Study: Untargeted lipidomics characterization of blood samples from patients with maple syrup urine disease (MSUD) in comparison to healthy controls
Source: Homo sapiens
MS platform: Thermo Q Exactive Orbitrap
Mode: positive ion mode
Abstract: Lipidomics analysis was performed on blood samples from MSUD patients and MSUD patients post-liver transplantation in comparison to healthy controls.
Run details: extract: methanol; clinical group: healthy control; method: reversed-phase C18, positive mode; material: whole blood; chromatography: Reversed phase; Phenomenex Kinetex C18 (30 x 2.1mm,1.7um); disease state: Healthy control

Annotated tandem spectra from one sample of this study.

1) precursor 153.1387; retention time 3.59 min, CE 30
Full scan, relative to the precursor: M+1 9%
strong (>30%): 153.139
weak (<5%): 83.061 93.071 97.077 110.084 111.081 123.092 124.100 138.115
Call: Ion formula C9H17N2+; adduct and structure open.
Peaks:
- 83.061: C4H7N2+ (loss of C5H10)
- 93.071: C7H9+ (loss of C2H8N2)
- 97.077: C5H9N2+ (loss of C4H8)
- 123.092: C7H11N2+ (loss of C2H6)
- 153.139: C9H17N2+ precursor

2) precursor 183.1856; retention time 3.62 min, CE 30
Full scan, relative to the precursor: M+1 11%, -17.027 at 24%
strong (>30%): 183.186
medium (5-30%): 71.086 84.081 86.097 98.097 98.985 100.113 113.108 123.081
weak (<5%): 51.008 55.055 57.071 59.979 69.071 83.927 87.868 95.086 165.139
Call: Ion formula C11H23N2+; adduct and structure open.
Chance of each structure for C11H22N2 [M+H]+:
- N,N'-dipentylmethanediimine, CCCCCN=C=NCCCCC (10%)
- other (90%)
Peaks:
- 55.055: C4H7+
- 57.071: C4H9+
- 69.071: C5H9+
- 71.086: C5H11+
- 84.081: C5H10N+ (loss of C6H13N)
- 86.097: C5H12N+ (loss of C6H11N)
- 95.086: C7H11+ (loss of C4H12N2)
- 98.097: C6H12N+ (loss of C5H11N)
- 100.113: C6H14N+ (loss of C5H9N)
- 113.108: C6H13N2+ (loss of C5H10)
- 183.186: C11H23N2+ precursor

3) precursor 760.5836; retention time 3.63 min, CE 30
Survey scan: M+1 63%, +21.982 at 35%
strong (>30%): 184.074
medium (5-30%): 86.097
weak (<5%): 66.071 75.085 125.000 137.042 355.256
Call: PC 34:1, C42H82NO8P, [M+H]+; phosphatidylcholine by its class-specific fragments.
Peaks:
- 86.097: C5H12N+
- 125.000: C2H6O4P+
- 184.074: C5H15NO4P+

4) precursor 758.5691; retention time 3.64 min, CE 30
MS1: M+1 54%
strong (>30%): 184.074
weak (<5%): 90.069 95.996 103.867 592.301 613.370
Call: Fragments are those of a phosphatidylcholine. Mass fits PC 34:2, C42H80NO8P, as [M+H]+.
Peaks:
- 184.074: C5H15NO4P+

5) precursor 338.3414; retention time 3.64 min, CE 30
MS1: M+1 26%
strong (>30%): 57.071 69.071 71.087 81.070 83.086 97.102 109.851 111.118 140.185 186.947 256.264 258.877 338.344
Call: Ion formula C22H44NO+; adduct and structure open.
Peaks:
- 57.071: C4H9+
- 69.071: C5H9+
- 71.087: C5H11+
- 81.070: C6H9+
- 83.086: C6H11+
- 97.102: C7H13+
- 111.118: C8H15+
- 338.344: C22H44NO+ precursor

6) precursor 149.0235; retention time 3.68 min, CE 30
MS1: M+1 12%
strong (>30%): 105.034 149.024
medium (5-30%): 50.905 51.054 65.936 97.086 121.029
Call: Ion formula C8H5O3+; adduct and structure open.
Peaks:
- 105.034: C7H5O+ (loss of CO2)
- 121.029: C7H5O2+ (loss of CO)
- 149.024: C8H5O3+ precursor

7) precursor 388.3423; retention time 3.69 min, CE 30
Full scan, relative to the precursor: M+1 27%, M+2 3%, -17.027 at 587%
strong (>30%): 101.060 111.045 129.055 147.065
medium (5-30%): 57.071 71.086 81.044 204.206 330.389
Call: Ion formula C22H46NO4+; adduct and structure open. Likely class: Fatty Acyls.
Peaks:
- 57.071: C4H9+
- 71.086: C5H11+
- 101.060: C5H9O2+
- 111.045: C6H7O2+
- 129.055: C6H9O3+
- 147.065: C6H11O4+

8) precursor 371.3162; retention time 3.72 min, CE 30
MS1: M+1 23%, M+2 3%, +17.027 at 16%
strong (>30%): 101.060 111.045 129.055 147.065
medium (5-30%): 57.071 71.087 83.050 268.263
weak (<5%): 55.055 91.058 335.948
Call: Di(2-ethylhexyl) adipate, C22H42O4, [M+H]+, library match (level 2). SMILES CCCCC(CC)COC(=O)CCCCC(=O)OCC(CC)CCCC. Compound class: Fatty Acyls.
Peaks:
- 55.055: C4H7+
- 57.071: C4H9+ from *CCCC
- 71.087: C5H11+
- 83.050: C5H7O+
- 101.060: C5H9O2+
- 111.045: C6H7O2+
- 129.055: C6H9O3+
- 147.065: C6H11O4+

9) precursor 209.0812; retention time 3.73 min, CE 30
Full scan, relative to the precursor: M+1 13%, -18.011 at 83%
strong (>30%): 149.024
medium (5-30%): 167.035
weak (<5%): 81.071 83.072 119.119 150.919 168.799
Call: C11H13O4+; most likely C11H12O4 as [M+H]+. No structure assigned.
Chance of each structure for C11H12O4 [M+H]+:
- 2-propoxycarbonylbenzoic acid, CCCOC(=O)c1ccccc1C(=O)O (20%)
- other (80%)
Peaks:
- 81.071: C6H9+
- 149.024: C8H5O3+ (loss of C3H8O)
- 167.035: C8H7O4+ (loss of C3H6)

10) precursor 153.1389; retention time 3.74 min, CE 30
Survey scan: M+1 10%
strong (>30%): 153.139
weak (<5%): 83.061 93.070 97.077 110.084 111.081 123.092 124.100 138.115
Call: Ion formula C9H17N2+; adduct and structure open.
Peaks:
- 83.061: C4H7N2+ (loss of C5H10)
- 93.070: C7H9+ (loss of C2H8N2)
- 97.077: C5H9N2+ (loss of C4H8)
- 123.092: C7H11N2+ (loss of C2H6)
- 153.139: C9H17N2+ precursor

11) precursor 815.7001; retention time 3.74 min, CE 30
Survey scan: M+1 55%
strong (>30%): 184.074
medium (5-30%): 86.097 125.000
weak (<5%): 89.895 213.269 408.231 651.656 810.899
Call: SM 42:1;O2, C47H95N2O6P, [M+H]+; sphingomyelin by its class-specific fragments.
Peaks:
- 86.097: C5H12N+
- 125.000: C2H6O4P+

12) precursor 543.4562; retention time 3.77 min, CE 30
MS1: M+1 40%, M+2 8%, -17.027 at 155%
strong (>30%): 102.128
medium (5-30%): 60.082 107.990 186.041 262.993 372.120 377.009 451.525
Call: Ion formula C27H63N2O8+; adduct and structure open. Another ion of the same compound would help confirm this.
Peaks:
- 60.082: C3H10N+
- 102.128: C6H16N+

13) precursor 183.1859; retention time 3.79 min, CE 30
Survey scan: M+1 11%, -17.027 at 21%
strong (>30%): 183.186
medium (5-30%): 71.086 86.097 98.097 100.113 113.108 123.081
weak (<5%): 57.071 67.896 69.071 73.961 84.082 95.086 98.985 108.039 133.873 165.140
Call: Ion formula C11H23N2+; adduct and structure open.
Chance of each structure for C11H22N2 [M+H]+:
- N,N'-dipentylmethanediimine, CCCCCN=C=NCCCCC (10%)
- other (90%)
Peaks:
- 57.071: C4H9+
- 69.071: C5H9+
- 71.086: C5H11+
- 84.082: C5H10N+ (loss of C6H13N)
- 86.097: C5H12N+ (loss of C6H11N)
- 95.086: C7H11+ (loss of C4H12N2)
- 98.097: C6H12N+ (loss of C5H11N)
- 100.113: C6H14N+ (loss of C5H9N)
- 113.108: C6H13N2+ (loss of C5H10)
- 183.186: C11H23N2+ precursor

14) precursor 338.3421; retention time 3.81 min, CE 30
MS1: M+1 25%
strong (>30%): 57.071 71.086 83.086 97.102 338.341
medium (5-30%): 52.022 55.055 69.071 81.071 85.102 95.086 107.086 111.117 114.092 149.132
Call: Tentative: FA 22:1 amide (C22H43NO, [M+H]+).
Peaks:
- 55.055: C4H7+
- 57.071: C4H9+
- 69.071: C5H9+
- 71.086: C5H11+
- 81.071: C6H9+
- 83.086: C6H11+
- 85.102: C6H13+
- 95.086: C7H11+
- 97.102: C7H13+
- 107.086: C8H11+
- 111.117: C8H15+
- 114.092: C6H12NO+
- 338.341: C22H44NO+ precursor

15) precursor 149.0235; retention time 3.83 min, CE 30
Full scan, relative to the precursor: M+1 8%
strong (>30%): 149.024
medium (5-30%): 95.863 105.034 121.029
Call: Ion formula C8H5O3+; adduct and structure open. May be an in-source fragment.
Peaks:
- 105.034: C7H5O+ (loss of CO2)
- 121.029: C7H5O2+ (loss of CO)
- 149.024: C8H5O3+ precursor

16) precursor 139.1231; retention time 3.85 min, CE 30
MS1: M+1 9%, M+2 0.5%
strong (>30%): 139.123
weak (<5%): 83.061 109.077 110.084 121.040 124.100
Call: C8H15N2+; most likely C8H14N2 as [M+H]+. No structure assigned.
Peaks:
- 83.061: C4H7N2+ (loss of C4H8)
- 109.077: C6H9N2+ (loss of C2H6)
- 139.123: C8H15N2+ precursor

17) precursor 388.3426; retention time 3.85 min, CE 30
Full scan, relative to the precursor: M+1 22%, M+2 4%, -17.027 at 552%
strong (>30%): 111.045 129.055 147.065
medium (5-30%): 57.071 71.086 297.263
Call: C22H42O4, seen as [M+NH4]+; assigned to Di(2-ethylhexyl) adipate, CCCCC(CC)COC(=O)CCCCC(=O)OCC(CC)CCCC. Likely class: Fatty Acyls.
Chance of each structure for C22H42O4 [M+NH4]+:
- Di(2-ethylhexyl) adipate, CCCCC(CC)COC(=O)CCCCC(=O)OCC(CC)CCCC (92%)
- other (8%)
Peaks:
- 57.071: C4H9+ from *CCCC
- 71.086: C5H11+
- 111.045: C6H7O2+
- 129.055: C6H9O3+
- 147.065: C6H11O4+

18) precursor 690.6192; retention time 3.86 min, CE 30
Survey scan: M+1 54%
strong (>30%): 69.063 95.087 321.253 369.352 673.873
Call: Lipid: CE 20:4 (C47H76O2, [M+NH4]+).
Peaks:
- 95.087: C7H11+

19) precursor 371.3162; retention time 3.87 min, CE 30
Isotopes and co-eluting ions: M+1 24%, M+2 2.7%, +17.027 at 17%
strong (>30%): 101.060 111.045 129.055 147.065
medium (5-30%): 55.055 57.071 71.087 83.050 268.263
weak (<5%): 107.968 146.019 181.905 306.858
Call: Putatively Di(2-ethylhexyl) adipate (C22H42O4, [M+H]+): CCCCC(CC)COC(=O)CCCCC(=O)OCC(CC)CCCC.
Peaks:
- 55.055: C4H7+
- 57.071: C4H9+ from *CCCC
- 71.087: C5H11+
- 83.050: C5H7O+
- 101.060: C5H9O2+
- 111.045: C6H7O2+
- 129.055: C6H9O3+
- 147.065: C6H11O4+

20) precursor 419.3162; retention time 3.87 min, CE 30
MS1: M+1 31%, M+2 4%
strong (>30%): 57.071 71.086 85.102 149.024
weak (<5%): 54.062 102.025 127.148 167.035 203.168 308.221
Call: The ion is best explained as C26H43O4+.
Peaks:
- 57.071: C4H9+
- 71.086: C5H11+
- 85.102: C6H13+
- 127.148: C9H19+
- 149.024: C8H5O3+

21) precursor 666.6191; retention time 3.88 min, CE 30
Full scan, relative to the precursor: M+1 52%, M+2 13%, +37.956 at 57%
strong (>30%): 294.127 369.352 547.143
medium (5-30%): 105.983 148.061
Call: [M+NH4]+ of CE 18:2, C45H76O2 (rule-based lipid annotation).

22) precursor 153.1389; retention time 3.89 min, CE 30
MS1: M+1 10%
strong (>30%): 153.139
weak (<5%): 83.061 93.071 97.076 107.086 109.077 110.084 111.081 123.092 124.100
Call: Ion formula C9H17N2+; adduct and structure open.
Peaks:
- 83.061: C4H7N2+ (loss of C5H10)
- 93.071: C7H9+ (loss of C2H8N2)
- 97.076: C5H9N2+ (loss of C4H8)
- 107.086: C8H11+ (loss of CH6N2)
- 109.077: C6H9N2+ (loss of C3H8)
- 123.092: C7H11N2+ (loss of C2H6)
- 153.139: C9H17N2+ precursor
